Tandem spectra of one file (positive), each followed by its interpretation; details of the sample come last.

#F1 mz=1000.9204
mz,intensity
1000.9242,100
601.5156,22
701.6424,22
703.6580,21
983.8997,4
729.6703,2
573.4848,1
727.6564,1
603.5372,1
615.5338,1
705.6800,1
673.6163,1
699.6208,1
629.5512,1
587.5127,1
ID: Assigned ions: 983.8997 C64H119O6+, 727.6564 C48H87O4+, 703.6580 C46H87O4+, 701.6424 C46H85O4+, 603.5372 C39H71O4+, 573.4848 C37H65O4+. triacylglycerol; TG 61:3; C64H118O6; [M+NH4]+. RT = 11.5 min

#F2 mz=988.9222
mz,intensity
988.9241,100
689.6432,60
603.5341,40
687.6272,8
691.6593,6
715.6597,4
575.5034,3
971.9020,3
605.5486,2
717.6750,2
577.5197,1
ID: Fragments: 691.6593 C45H87O4+, 689.6432 C45H85O4+, 687.6272 C45H83O4+, 603.5341 C39H71O4+. triacylglycerol; TG 60:2; C63H118O6; [M+NH4]+. Sum composition; the individual chains are not resolved. RT = 11.5 min

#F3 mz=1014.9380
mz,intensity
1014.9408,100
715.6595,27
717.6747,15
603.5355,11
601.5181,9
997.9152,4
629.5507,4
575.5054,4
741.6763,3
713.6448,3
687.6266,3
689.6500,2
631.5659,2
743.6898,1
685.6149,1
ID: Fragments: 717.6747 C47H89O4+, 715.6595 C47H87O4+, 603.5355 C39H71O4+. Lipid: TG 62:3 (C65H120O6, [M+NH4]+). Sum composition; the individual chains are not resolved. RT = 11.5 min

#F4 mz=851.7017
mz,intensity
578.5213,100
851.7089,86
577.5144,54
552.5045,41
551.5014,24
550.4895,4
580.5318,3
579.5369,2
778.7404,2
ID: Unassigned. RT = 11.6 min

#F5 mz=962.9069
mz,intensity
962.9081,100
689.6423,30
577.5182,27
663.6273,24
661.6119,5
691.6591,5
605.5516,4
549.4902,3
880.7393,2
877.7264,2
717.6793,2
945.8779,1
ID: Fragments: 689.6423 C45H85O4+, 663.6273 C43H83O4+, 577.5182 C37H69O4+. [M+NH4]+ of TG 58:1, C61H116O6 (rule-based lipid annotation). RT = 11.6 min

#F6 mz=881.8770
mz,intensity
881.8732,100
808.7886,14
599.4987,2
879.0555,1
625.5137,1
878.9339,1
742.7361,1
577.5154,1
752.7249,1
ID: Unknown. RT = 11.7 min

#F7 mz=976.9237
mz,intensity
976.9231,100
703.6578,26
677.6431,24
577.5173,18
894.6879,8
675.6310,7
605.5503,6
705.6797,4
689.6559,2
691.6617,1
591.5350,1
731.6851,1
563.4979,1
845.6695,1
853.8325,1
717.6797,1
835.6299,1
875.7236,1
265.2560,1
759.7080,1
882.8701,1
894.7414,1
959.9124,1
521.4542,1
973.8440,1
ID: Fragments: 703.6578 C46H87O4+, 677.6431 C44H85O4+. Level 3: TG 59:1 | C62H118O6 | [M+NH4]+. Only the total of carbons and double bonds is known. RT = 11.7 min

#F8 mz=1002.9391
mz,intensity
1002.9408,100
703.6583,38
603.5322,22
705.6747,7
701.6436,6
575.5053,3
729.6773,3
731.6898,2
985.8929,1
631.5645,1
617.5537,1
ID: Peaks explained: 703.6583 C46H87O4+, 603.5322 C39H71O4+. Level 3: TG 61:2 | C64H120O6 | [M+NH4]+. RT = 11.7 min

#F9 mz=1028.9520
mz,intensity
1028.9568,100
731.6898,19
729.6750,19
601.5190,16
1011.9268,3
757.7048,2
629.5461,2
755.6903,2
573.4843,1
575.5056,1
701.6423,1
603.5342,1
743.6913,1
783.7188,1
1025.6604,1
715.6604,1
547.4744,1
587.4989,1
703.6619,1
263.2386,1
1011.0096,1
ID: Likely formula C66H122O6 ([M+NH4]+, ion C66H126NO6+). Class: Glycerolipids. RT = 11.8 min

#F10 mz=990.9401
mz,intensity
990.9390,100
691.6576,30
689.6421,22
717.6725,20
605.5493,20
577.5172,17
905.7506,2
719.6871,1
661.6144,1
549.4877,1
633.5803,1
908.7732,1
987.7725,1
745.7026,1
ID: Fragments: 717.6725 C47H89O4+, 691.6576 C45H87O4+, 689.6421 C45H85O4+, 605.5493 C39H73O4+, 577.5172 C37H69O4+. [M+NH4]+ of TG 60:1, C63H120O6 (rule-based lipid annotation). Only the total of carbons and double bonds is known. RT = 11.8 min

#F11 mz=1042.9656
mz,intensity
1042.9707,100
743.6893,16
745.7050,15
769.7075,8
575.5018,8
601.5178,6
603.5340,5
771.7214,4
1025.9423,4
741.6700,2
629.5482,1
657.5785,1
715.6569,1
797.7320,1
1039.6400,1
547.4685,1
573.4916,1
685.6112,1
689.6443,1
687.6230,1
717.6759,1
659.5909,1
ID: Main product ions: 769.7075 C51H93O4+, 745.7050 C49H93O4+, 743.6893 C49H91O4+, 603.5340 C39H71O4+, 601.5178 C39H69O4+, 575.5018 C37H67O4+. Tentative composition C67H128NO6+. RT = 11.9 min

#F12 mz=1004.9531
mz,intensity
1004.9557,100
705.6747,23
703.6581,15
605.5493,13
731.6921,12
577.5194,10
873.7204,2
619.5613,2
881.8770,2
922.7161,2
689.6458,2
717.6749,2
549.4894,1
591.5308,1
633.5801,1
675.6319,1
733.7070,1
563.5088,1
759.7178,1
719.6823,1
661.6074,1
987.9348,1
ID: Main product ions: 705.6747 C46H89O4+, 703.6581 C46H87O4+, 605.5493 C39H73O4+. [M+NH4]+ of TG 61:1, C64H122O6 (rule-based lipid annotation). RT = 12.0 min

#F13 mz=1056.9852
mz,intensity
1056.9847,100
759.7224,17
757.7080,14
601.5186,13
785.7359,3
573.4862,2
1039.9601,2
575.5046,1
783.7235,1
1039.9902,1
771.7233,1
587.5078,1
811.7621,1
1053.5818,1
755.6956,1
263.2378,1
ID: Peaks explained: 785.7359 C52H97O4+, 759.7224 C50H95O4+, 757.7080 C50H93O4+, 601.5186 C39H69O4+. Tentative composition C68H130NO6+. RT = 12.1 min

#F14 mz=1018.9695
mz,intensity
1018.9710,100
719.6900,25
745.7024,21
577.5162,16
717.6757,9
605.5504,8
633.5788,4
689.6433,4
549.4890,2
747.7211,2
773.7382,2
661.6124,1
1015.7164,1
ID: Fragment formulas: 719.6900 C47H91O4+, 717.6757 C47H89O4+, 605.5504 C39H73O4+, 577.5162 C37H69O4+. triacylglycerol; TG 62:1; C65H124O6; [M+NH4]+. Sum composition; the individual chains are not resolved. RT = 12.2 min

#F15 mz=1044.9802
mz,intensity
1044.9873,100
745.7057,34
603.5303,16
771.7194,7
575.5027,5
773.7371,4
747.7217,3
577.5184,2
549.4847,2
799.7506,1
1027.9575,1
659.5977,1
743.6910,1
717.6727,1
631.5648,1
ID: Main product ions: 771.7194 C51H95O4+, 745.7057 C49H93O4+, 575.5027 C37H67O4+. Tentative composition C67H130NO6+. RT = 12.2 min

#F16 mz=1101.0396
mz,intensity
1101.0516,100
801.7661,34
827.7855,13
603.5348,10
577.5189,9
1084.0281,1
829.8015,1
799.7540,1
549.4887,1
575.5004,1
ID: Tentative composition C71H138NO6+. RT = 13.0 min

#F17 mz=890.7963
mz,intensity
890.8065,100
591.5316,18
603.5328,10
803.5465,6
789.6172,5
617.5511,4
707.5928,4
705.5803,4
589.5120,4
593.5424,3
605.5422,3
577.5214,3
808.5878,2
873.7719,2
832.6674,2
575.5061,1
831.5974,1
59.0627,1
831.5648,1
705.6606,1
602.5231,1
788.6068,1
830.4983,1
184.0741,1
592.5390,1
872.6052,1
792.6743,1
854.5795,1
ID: Unassigned. RT = 13.2 min

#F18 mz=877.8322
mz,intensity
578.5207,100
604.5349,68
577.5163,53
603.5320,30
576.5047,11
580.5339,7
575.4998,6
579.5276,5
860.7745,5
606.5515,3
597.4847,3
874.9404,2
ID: No confident match or formula. RT = 13.4 min

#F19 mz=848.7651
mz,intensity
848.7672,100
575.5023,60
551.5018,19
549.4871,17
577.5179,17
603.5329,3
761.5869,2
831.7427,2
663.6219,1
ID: Fragment formulas: 575.5023 C37H67O4+, 551.5018 C35H67O4+, 549.4871 C35H65O4+. Level 3: TG 50:2 | C53H98O6 | [M+NH4]+. RT = 14.3 min

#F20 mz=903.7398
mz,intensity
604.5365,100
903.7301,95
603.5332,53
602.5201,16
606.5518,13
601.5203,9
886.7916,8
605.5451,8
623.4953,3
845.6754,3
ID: Not annotated. RT = 15.1 min

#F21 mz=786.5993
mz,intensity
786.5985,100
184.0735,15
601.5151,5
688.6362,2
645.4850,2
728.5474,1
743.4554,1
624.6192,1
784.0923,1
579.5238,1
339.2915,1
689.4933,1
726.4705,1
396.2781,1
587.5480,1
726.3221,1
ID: Fragment formulas: 645.4850 C36H70O7P+, 339.2915 C21H39O3+, 184.0735 C5H15NO4P+. PC 36:2, C44H84NO8P, [M+H]+; phosphatidylcholine by its class-specific fragments. Only the total of carbons and double bonds is known. RT = 16.1 min

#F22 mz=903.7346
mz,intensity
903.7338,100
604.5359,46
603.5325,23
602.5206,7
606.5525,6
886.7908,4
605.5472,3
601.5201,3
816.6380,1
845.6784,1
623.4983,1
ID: No annotation. RT = 17.0 min

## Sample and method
Source: Mus musculus
Health: diabetic
Genotype: db/db
Enos background: +/+
Material: sciatic nerve
Study: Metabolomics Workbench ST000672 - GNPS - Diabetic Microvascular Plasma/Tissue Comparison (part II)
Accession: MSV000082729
